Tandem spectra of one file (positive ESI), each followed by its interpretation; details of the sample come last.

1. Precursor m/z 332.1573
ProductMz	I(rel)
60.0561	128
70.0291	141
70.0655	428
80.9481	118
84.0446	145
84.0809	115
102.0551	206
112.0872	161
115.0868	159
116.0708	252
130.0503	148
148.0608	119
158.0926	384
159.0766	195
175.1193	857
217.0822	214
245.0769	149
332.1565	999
Likely formula C12H21N5O6 ([M+H]+, ion C12H22N5O6+). (p = 0.90). Retention 18 s.
Annotated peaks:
  332.1565 C12H22N5O6+ precursor
  245.0769 C9H13N2O6+
  217.0822 C8H13N2O5+
  175.1193 C6H15N4O2+
  159.0766 C6H11N2O3+
  158.0926 C6H12N3O2+
  148.0608 C5H10NO4+
  130.0503 C5H8NO3+
  116.0708 C5H10NO2+
  115.0868 C5H11N2O+
  112.0872 C5H10N3+
  102.0551 C4H8NO2+
  84.0809 C5H10N+
  84.0446 C4H6NO+
  70.0655 C4H8N+
  70.0291 C3H4NO+

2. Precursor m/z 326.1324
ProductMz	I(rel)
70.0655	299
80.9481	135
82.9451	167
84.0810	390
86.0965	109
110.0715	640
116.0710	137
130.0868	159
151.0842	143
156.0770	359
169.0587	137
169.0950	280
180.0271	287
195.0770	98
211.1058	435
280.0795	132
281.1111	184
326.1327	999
Likely formula C12H21N3O6 ([M+Na]+, ion C12H21N3NaO6+). Likely class: Carboxylic acids and derivatives. This ion alone may not settle the call. (p = 0.93). Retention 19 s.
Annotated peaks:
  326.1327 C12H21N3NaO6+ precursor
  281.1111 C11H18N2NaO5+
  280.0795 C11H15NNaO6+
  211.1058 C8H16N2NaO3+
  195.0770 C9H11N2O3+
  180.0271 C6H7NNaO4+
  169.0950 C6H14N2NaO2+
  169.0587 C5H10N2NaO3+
  156.0770 C6H10N3O2+
  151.0842 C6H12N2NaO+
  130.0868 C6H12NO2+
  116.0710 C5H10NO2+
  110.0715 C5H8N3+
  86.0965 C5H12N+
  84.0810 C5H10N+
  70.0655 C4H8N+

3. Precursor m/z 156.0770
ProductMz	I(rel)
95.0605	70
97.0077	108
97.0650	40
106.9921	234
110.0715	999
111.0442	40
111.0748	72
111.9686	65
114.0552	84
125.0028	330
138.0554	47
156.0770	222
Best structure, with high confidence: histidine, NC(Cc1c[nH]cn1)C(=O)O (C6H9N3O2, [M+H]+). Likely class: Carboxylic acids and derivatives. (p = 0.91). Retention 25 s.
Chance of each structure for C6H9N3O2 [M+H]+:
  histidine, NC(Cc1c[nH]cn1)C(=O)O: 91%
  none of these: 9%
Annotated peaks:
  156.0770 C6H10N3O2+ precursor
  114.0552 C5H8NO2+
  110.0715 C5H8N3+ histidine immonium
  95.0605 C5H7N2+

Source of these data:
Species: Mus musculus
Instrument: Q Exactive
Study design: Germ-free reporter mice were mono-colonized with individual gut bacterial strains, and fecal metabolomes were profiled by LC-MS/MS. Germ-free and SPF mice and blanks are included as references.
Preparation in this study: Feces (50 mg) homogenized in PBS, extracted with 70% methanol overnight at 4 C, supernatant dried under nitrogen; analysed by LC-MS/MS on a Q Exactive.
Material: feces
Treatment: mono-colonized with Bacteroides salanitronis
Study: Mono-Colonized GF Reporter Mice
Accession: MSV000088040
